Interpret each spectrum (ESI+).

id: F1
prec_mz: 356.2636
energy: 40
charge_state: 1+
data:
  59.0497: 28  # C3H7O+
  80.9480: 4
  87.0448: 6  # C4H7O2+
  89.0601: 100  # C4H9O2+
  91.0550: 7  # C7H7+
  114.0370: 4
  129.0888: 3
  147.1013: 45  # C7H15O3+
  160.0428: 9
  161.0962: 4  # C11H13O+
  175.8984: 3
  177.0915: 5  # C11H13O2+
  179.1031: 3
  193.1191: 4
  205.1441: 19
  236.2035: 4
  263.1840: 5
  339.2376: 26  # C16H35O7+ (loss of NH3)
Interpretation: Likely formula C16H34O7 ([M+NH4]+, ion C16H38NO7+). Class: Organooxygen compounds. Elutes at 361 s.
Possible structures for C16H34O7 [M+NH4]+ (probability): CC(O)COC(C)COC(C)COC(C)COCCOCCO, p=21%; CC(CO)OCC(C)OCC(C)OCC(C)OCCOCCO (in silico), p=5%; OCCCOCCCOCCCOCCCOCCOCCO (in silico), p=3%; not listed, p=71%

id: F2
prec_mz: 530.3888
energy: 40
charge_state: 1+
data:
  57.0341: 5  # C3H5O+
  59.0497: 32  # C3H7O+
  73.0289: 5  # C3H5O2+
  87.0443: 8  # C4H7O2+
  89.0600: 100  # C4H9O2+
  90.0633: 3
  101.0601: 2
  103.0759: 4
  117.0913: 5  # C6H13O2+
  129.0900: 2
  133.0866: 2
  147.0744: 2
  147.1015: 53  # C7H15O3+
  148.1060: 3
  161.1163: 2
  205.1431: 27  # C10H21O4+
  206.1487: 2
  214.1005: 2
  263.1832: 8
  303.0247: 3
  321.2221: 3
  513.3621: 3
Interpretation: Likely formula C25H52O10 ([M+NH4]+, ion C25H56NO10+). Elutes at 360 s.
Possible structures for C25H52O10 [M+NH4]+ (probability): CC(CO)OCC(C)OCC(C)OCC(C)OCC(C)OCC(C)OCC(C)OCCOCCO (in silico), p=8%; COCC(O)COC(C)COC(C)COC(C)COC(C)COC(C)COC(C)COC(C)CO, p=3%; not listed, p=89%

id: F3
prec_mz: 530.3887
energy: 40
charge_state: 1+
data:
  57.0341: 6  # C3H5O+
  59.0497: 33  # C3H7O+
  73.0291: 4
  80.9484: 3
  87.0447: 8  # C4H7O2+
  89.0600: 100  # C4H9O2+
  90.0629: 3
  103.0756: 4
  117.0917: 5  # C6H13O2+
  129.0901: 3
  132.9773: 2
  147.0747: 2
  147.1012: 52  # C7H15O3+
  148.1053: 2
  205.1436: 28  # C10H21O4+
  212.7829: 6
  263.1863: 9  # C13H27O5+
  303.0817: 8
  321.2269: 3
  399.9530: 2
  513.3593: 4
Interpretation: Likely formula C25H52O10 ([M+NH4]+, ion C25H56NO10+). Elutes at 363 s.
Possible structures for C25H52O10 [M+NH4]+ (probability): CC(CO)OCC(C)OCC(C)OCC(C)OCC(C)OCC(C)OCC(C)OCCOCCO (in silico), p=8%; COCC(O)COC(C)COC(C)COC(C)COC(C)COC(C)COC(C)COC(C)CO, p=3%; not listed, p=89%

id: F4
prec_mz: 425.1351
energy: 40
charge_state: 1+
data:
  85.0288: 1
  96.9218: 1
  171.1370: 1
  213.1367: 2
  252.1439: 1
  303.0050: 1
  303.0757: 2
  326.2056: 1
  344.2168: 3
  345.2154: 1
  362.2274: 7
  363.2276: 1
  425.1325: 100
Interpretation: Not annotated. Elutes at 364 s.

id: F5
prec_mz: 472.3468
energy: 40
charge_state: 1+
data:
  57.0343: 5  # C3H5O+
  59.0497: 34  # C3H7O+
  73.0291: 3
  87.0444: 7  # C4H7O2+
  89.0600: 100  # C4H9O2+
  90.0641: 2
  101.0606: 3
  103.0754: 4  # C5H11O2+
  105.0699: 10  # C8H9+
  117.0906: 4
  129.0912: 3
  147.1013: 53  # C7H15O3+
  148.1046: 4
  164.0046: 3
  205.1432: 28  # C10H21O4+
  206.1479: 2
  232.0317: 8
  263.1844: 8
  321.2280: 3
  352.0880: 12
  353.0909: 2
  455.3295: 8
Interpretation: Likely formula C22H46O9 ([M+NH4]+, ion C22H50NO9+). Class: Organooxygen compounds. Elutes at 361 s.

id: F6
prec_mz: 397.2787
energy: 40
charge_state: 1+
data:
  57.0341: 5  # C3H5O+
  59.0497: 31  # C3H7O+
  69.0338: 4
  87.0443: 9  # C4H7O2+
  89.0600: 100  # C4H9O2+
  90.0631: 3
  103.0763: 3
  105.0702: 13  # C8H9+
  121.0657: 4  # C8H9O+
  129.0908: 3
  136.0371: 5
  147.1013: 34  # C7H15O3+
  157.0347: 3
  158.0493: 31
  169.0354: 2
  205.1434: 9  # C10H21O4+
  218.0778: 28
  218.1214: 3
  278.1079: 5
  326.2046: 3
  344.2159: 9
  362.2262: 11
Interpretation: Likely formula C19H40O8 ([M+H]+, ion C19H41O8+). Elutes at 361 s.
Possible structures for C19H40O8 [M+H]+ (probability): COCC(O)COC(C)COC(C)COC(C)COC(C)COC(C)CO, p=11%; CC(CO)OCC(C)OCC(C)OCC(C)OCC(C)OCCOCCO (in silico), p=3%; not listed, p=86%

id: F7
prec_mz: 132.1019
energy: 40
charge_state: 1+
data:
  79.0542: 11  # C6H7+ (loss of 2 H2O + NH3)
  86.0968: 100  # C5H12N+ (loss of CH2O2)
  87.0623: 10
  87.1000: 13
  90.9034: 27
  91.0542: 14
  105.0700: 43
  132.1017: 20  # precursor
Interpretation: Likely formula C6H13NO2 ([M+H]+, ion C6H14NO2+). Class: Carboxylic acids and derivatives. Elutes at 357 s.
Possible structures for C6H13NO2 [M+H]+ (probability): Leucine, CC(C)CC(N)C(=O)O, p=15%; Isoleucine, CCC(C)C(N)C(=O)O, p=4%; Norleucine, CCCCC(N)C(=O)O, p=4%; not listed, p=77%

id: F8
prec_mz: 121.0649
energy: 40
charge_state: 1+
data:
  53.0391: 5  # C4H5+ (loss of C4H4O)
  65.0391: 2
  77.0390: 10  # C6H5+ (loss of C2H4O)
  91.0546: 38  # C7H7+ (loss of CH2O)
  92.0578: 3
  93.0702: 100  # C7H9+ (loss of CO)
  94.0737: 8
  95.0494: 12  # C6H7O+ (loss of C2H2)
  121.0649: 15  # precursor
Interpretation: Ion formula C8H9O+; adduct and structure open. Class: Benzene and substituted derivatives. Elutes at 361 s.

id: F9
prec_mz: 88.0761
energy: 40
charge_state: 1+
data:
  53.0032: 1
  55.0546: 7
  56.0500: 3  # C3H6N+ (loss of CH4O)
  60.0448: 3  # C2H6NO+ (loss of C2H4)
  70.0656: 11  # C4H8N+ (loss of H2O)
  71.0726: 1
  72.0448: 23  # C3H6NO+ (loss of CH4)
  72.9986: 4
  88.0761: 100  # precursor
Interpretation: Ion formula C4H10NO+; adduct and structure open. Elutes at 359 s.
Possible structures for C4H9NO [M+H]+ (probability): Isobutyramide, CC(C)C(N)=O, p=34%; Dimethylacetamide, CC(=O)N(C)C, p=17%; Butyramide, CCCC(N)=O, p=13%; 2-amino-2-methylcyclopropan-1-ol, CC1(N)CC1O, p=4%; butanal oxime, CCCC=NO, p=4%; not listed, p=28%

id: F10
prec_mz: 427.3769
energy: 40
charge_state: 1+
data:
  55.0547: 4
  57.0705: 20  # C4H9+
  67.0541: 5  # C5H7+
  69.0702: 12  # C5H9+
  71.0859: 20  # C5H11+
  81.0700: 10  # C6H9+
  83.0495: 3
  85.0284: 4  # C4H5O2+
  93.0699: 6  # C7H9+
  95.0861: 5  # C7H11+
  97.0644: 6  # C6H9O+
  97.1012: 10  # C7H13+
  121.1013: 17  # C9H13+
  125.0148: 11
  139.1112: 25  # C9H15O+
  157.1219: 3
  185.1179: 23  # C10H17O3+
  203.1272: 100  # C10H19O4+
  204.1301: 7
  256.2614: 4
  346.2182: 5
  364.2268: 8
Interpretation: Likely formula C26H50O4 ([M+H]+, ion C26H51O4+). Class: Fatty Acyls. Elutes at 364 s.
Possible structures for C26H50O4 [M+H]+ (probability): bis (2ethylhexyl) sebacate, CCCCC(CC)COC(=O)CCCCCCCCC(=O)OCC(CC)CCCC, p=11%; Dioctyl sebacate, CCCCCCCCOC(=O)CCCCCCCCC(=O)OCCCCCCCC, p=8%; not listed, p=81%

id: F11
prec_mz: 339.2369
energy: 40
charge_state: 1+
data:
  55.0543: 2
  59.0496: 28  # C3H7O+
  69.0701: 8  # C5H9+
  80.9475: 3
  87.0450: 5  # C4H7O2+
  89.0600: 100  # C4H9O2+
  96.0807: 19
  103.0753: 3
  113.1075: 6
  114.0912: 20
  117.0918: 3
  129.0940: 3
  147.1018: 32  # C7H15O3+
  205.1432: 6  # C10H21O4+
  209.1644: 18
  227.1743: 7
  270.3055: 3
  320.2432: 7
  322.2510: 31
Interpretation: Ion formula C16H35O7+; adduct and structure open. This ion alone may not settle the call. Elutes at 358 s.

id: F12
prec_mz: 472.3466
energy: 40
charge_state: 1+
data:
  57.0340: 5  # C3H5O+
  59.0497: 38  # C3H7O+
  87.0442: 8  # C4H7O2+
  89.0600: 100  # C4H9O2+
  90.0635: 3
  103.0759: 3
  117.0900: 4
  119.0854: 11  # C9H11+
  147.1013: 54  # C7H15O3+
  148.1043: 3
  205.0121: 7
  205.1428: 26  # C10H21O4+
  206.1465: 3
  212.9279: 4
  223.0220: 5
  232.0282: 3
  263.1844: 9
  303.0720: 5
  339.0834: 9
  357.0944: 3
  455.3270: 8
  456.3247: 3
Interpretation: Likely formula C22H46O9 ([M+NH4]+, ion C22H50NO9+). Elutes at 364 s.

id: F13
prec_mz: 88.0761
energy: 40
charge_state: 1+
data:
  53.0027: 2
  55.0548: 5
  56.0502: 3  # C3H6N+ (loss of CH4O)
  59.9905: 2
  60.0450: 3  # C2H6NO+ (loss of C2H4)
  70.0657: 10  # C4H8N+ (loss of H2O)
  72.0449: 27  # C3H6NO+ (loss of CH4)
  72.9987: 6
  88.0761: 100  # precursor
Interpretation: Ion formula C4H10NO+; adduct and structure open. Elutes at 362 s.
Possible structures for C4H9NO [M+H]+ (probability): Isobutyramide, CC(C)C(N)=O, p=34%; Dimethylacetamide, CC(=O)N(C)C, p=17%; Butyramide, CCCC(N)=O, p=13%; 2-amino-2-methylcyclopropan-1-ol, CC1(N)CC1O, p=4%; butanal oxime, CCCC=NO, p=4%; not listed, p=28%

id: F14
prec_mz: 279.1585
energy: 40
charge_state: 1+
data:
  55.0548: 10  # C4H7+
  57.0705: 13  # C4H9+
  67.0549: 10  # C5H7+
  69.0705: 16  # C5H9+
  81.0702: 15  # C6H9+
  83.0861: 9  # C6H11+
  93.0695: 5  # C7H9+
  95.0859: 18  # C7H11+
  97.1011: 6  # C7H13+
  109.1010: 12  # C8H13+
  123.1165: 5  # C9H15+
  133.1015: 4
  149.0232: 100  # C8H5O3+
  150.0265: 7
  163.0245: 6
  181.0341: 40
  182.0366: 9
  199.0442: 13
  201.0451: 5
  237.0958: 4
  245.2258: 11
  263.2368: 19
Interpretation: Ion formula C16H23O4+; adduct and structure open. Class: Benzene and substituted derivatives. Elutes at 359 s.
Possible structures for C16H22O4 [M+H]+ (probability): Dibutyl phthalate, CCCCOC(=O)c1ccccc1C(=O)OCCCC, p=32%; Diisobutyl phthalate, CC(C)COC(=O)c1ccccc1C(=O)OCC(C)C, p=3%; not listed, p=65%

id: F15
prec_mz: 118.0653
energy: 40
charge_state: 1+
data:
  51.0237: 3
  53.0393: 19  # C4H5+ (loss of C4H3N)
  55.0547: 3
  58.0657: 3
  59.0735: 2
  65.0388: 7  # C5H5+ (loss of C3H3N)
  72.0811: 15
  77.0390: 31  # C6H5+ (loss of C2H3N)
  81.0328: 2
  91.0545: 78  # C7H7+ (loss of HCN)
  95.0494: 51
  96.0528: 2
  103.0540: 3
  105.0454: 9
  109.0650: 16
  118.0654: 100  # precursor
Interpretation: Ion formula C8H8N+; adduct and structure open. Elutes at 361 s.

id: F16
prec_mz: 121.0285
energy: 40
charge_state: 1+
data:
  65.0391: 37  # C5H5+ (loss of C2O2)
  66.0415: 2
  77.0382: 3  # C6H5+ (loss of CO2)
  79.0542: 6
  91.0538: 8
  93.0338: 12  # C6H5O+ (loss of CO)
  93.0701: 22
  95.0491: 4
  104.0579: 2
  105.0689: 3
  107.0726: 3
  111.0435: 8
  121.0277: 100  # precursor
Interpretation: Ion formula C7H5O2+; adduct and structure open. Possibly formed in the source. Elutes at 360 s.

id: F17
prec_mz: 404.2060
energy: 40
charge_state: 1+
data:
  57.0340: 2
  69.0340: 13  # C4H5O+
  79.0544: 2
  83.0496: 5  # C5H7O+
  85.0287: 5  # C4H5O2+
  91.0545: 2
  93.0702: 16  # C7H9+
  105.0700: 100  # C8H9+
  106.0735: 6
  111.0443: 3
  119.0489: 3
  121.0647: 41  # C8H9O+
  122.0681: 2
  129.0546: 5  # C6H9O3+
  147.0648: 7  # C6H11O4+
  267.1225: 6  # C14H19O5+
  387.1797: 6  # C22H27O6+ (loss of NH3)
Interpretation: Likely formula C22H26O6 ([M+NH4]+, ion C22H30NO6+). Elutes at 361 s.
Possible structures for C22H26O6 [M+NH4]+ (probability): Cc1ccc(C2OC3COC(c4ccc(C)cc4)OC3C(C(O)CO)O2)cc1, p=47%; Cc1ccc(C2OCC(C(O)C(O)C3COC(c4ccc(C)cc4)O3)O2)cc1, p=9%; Cc1ccccc1C1OC2COC(c3ccccc3C)OC2C(C(O)CO)O1, p=4%; Cc1ccc(C2OCC(C3OC(c4ccc(C)cc4)OC3C(O)CO)O2)cc1, p=3%; not listed, p=37%

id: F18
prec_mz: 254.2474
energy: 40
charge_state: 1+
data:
  55.0548: 3  # C4H7+
  57.0704: 7  # C4H9+
  58.0655: 3  # C3H8N+
  67.0546: 1  # C5H7+
  69.0701: 3  # C5H9+
  70.0653: 3  # C4H8N+
  71.0858: 3  # C5H11+
  72.0817: 1  # C4H10N+
  80.9481: 2
  81.0700: 2  # C6H9+
  83.0852: 2  # C6H11+
  86.0602: 10  # C4H8NO+
  88.0218: 2
  95.0860: 2  # C7H11+
  100.0759: 22  # C5H10NO+
  165.0878: 9
  180.9581: 1
  190.9462: 2
  208.9541: 13
  231.9709: 5
  237.2238: 1
  254.2475: 100  # precursor
Interpretation: Ion formula C16H32NO+; adduct and structure open. Elutes at 363 s.

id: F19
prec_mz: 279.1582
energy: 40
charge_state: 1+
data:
  55.0548: 15  # C4H7+
  57.0703: 14  # C4H9+
  67.0547: 17  # C5H7+
  69.0703: 23  # C5H9+
  81.0701: 24  # C6H9+
  83.0858: 15  # C6H11+
  93.0703: 8  # C7H9+
  95.0858: 25  # C7H11+
  97.1012: 7  # C7H13+
  109.1014: 15  # C8H13+
  119.0851: 6  # C9H11+
  121.1009: 7  # C9H13+
  123.1176: 7  # C9H15+
  135.1161: 6  # C10H15+
  149.0231: 100  # C8H5O3+
  150.0260: 6
  173.0509: 8
  201.0457: 66
  202.0482: 7
  219.0562: 58
  245.2260: 18
  263.2365: 32
Interpretation: Ion formula C16H23O4+; adduct and structure open. Elutes at 363 s.

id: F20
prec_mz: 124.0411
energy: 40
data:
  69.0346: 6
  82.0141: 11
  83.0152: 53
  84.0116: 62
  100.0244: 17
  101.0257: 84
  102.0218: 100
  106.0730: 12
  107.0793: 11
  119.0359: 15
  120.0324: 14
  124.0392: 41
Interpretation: Unknown. Elutes at 357 s.

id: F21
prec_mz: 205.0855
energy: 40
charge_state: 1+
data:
  57.0704: 6  # C4H9+
  65.0390: 3
  87.0442: 3
  89.0599: 2
  118.0668: 3
  118.0866: 6
  121.0269: 8
  121.9859: 3
  146.0603: 5
  149.0229: 100  # C8H5O3+ (loss of C4H8)
  150.0261: 7
  163.0235: 3
  164.0273: 3
  164.0931: 5
  181.0346: 16
  182.0350: 17
  183.0342: 7
  188.0713: 8
  199.0455: 5
  200.0452: 3
  201.0421: 3
Interpretation: Ion formula C12H13O3+; adduct and structure open. Class: Benzene and substituted derivatives. Elutes at 360 s.

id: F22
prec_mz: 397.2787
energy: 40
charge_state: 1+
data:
  57.0341: 3
  59.0496: 29  # C3H7O+
  73.0291: 2
  85.0659: 3
  87.0443: 8  # C4H7O2+
  89.0599: 100  # C4H9O2+
  90.0634: 3
  101.0595: 2
  103.0756: 3
  117.0904: 3
  119.0871: 3
  129.0904: 2
  147.1013: 36  # C7H15O3+
  205.1432: 11  # C10H21O4+
  326.2099: 4
  344.2169: 11
  362.2283: 18
Interpretation: Best ion formula, uncertain: C19H41O8+. Elutes at 357 s.

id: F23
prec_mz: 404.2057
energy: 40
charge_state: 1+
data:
  69.0340: 13  # C4H5O+
  83.0495: 4  # C5H7O+
  85.0288: 7  # C4H5O2+
  91.0545: 2
  93.0701: 15  # C7H9+
  105.0700: 100  # C8H9+
  106.0734: 6
  111.0437: 3
  119.0496: 2
  121.0647: 42  # C8H9O+
  122.0681: 3
  129.0542: 5  # C6H9O3+
  147.0651: 7  # C6H11O4+
  267.1214: 7
  387.1781: 5
Interpretation: Likely formula C22H26O6 ([M+NH4]+, ion C22H30NO6+). Elutes at 364 s.
Possible structures for C22H26O6 [M+NH4]+ (probability): Cc1ccc(C2OC3COC(c4ccc(C)cc4)OC3C(C(O)CO)O2)cc1, p=47%; Cc1ccc(C2OCC(C(O)C(O)C3COC(c4ccc(C)cc4)O3)O2)cc1, p=9%; Cc1ccccc1C1OC2COC(c3ccccc3C)OC2C(C(O)CO)O1, p=4%; Cc1ccc(C2OCC(C3OC(c4ccc(C)cc4)OC3C(O)CO)O2)cc1, p=3%; not listed, p=37%

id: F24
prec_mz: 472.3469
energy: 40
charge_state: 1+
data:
  57.0341: 5  # C3H5O+
  59.0496: 37  # C3H7O+
  73.0285: 3
  87.0444: 9  # C4H7O2+
  89.0600: 100  # C4H9O2+
  90.0635: 2
  103.0749: 4
  117.0913: 3
  129.0910: 2
  147.1013: 55  # C7H15O3+
  148.1038: 2
  205.1430: 27  # C10H21O4+
  206.1471: 2
  263.1850: 9
  455.3206: 7  # C22H47O9+ (loss of NH3)
Interpretation: Likely formula C22H46O9 ([M+NH4]+, ion C22H50NO9+). Class: Organooxygen compounds. Elutes at 358 s.

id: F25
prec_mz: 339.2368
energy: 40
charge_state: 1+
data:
  55.0547: 3
  57.0338: 3
  59.0498: 27  # C3H7O+
  69.0701: 10  # C5H9+
  87.0438: 7  # C4H7O2+
  89.0601: 100  # C4H9O2+
  96.0809: 17
  105.0697: 7  # C8H9+
  113.1072: 8
  114.0915: 22
  129.0916: 3
  147.1016: 35  # C7H15O3+
  148.1034: 3
  158.0498: 5
  159.0498: 5
  205.1428: 9  # C10H21O4+
  209.1645: 24
  226.1864: 3
  227.1759: 9
  303.0578: 4
  320.2376: 4
  322.2506: 41
Interpretation: Ion formula C16H35O7+; adduct and structure open. This ion alone may not settle the call. Elutes at 362 s.

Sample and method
Organism: Homo sapiens
Mass spectrometer: Thermo Q Exactive HF-X Orbitrap
Genotype: non-targeting control shRNA
Strain: SNU-668 Erastin-resistant
Material: gastric cancer cells
Method: positive ion mode
Sample metadata: chromatography: Reversed phase; ACQUITY UPLC HSS T3 (100 x 2.1 mm, 1.8 µm); treatment: Control
Dataset: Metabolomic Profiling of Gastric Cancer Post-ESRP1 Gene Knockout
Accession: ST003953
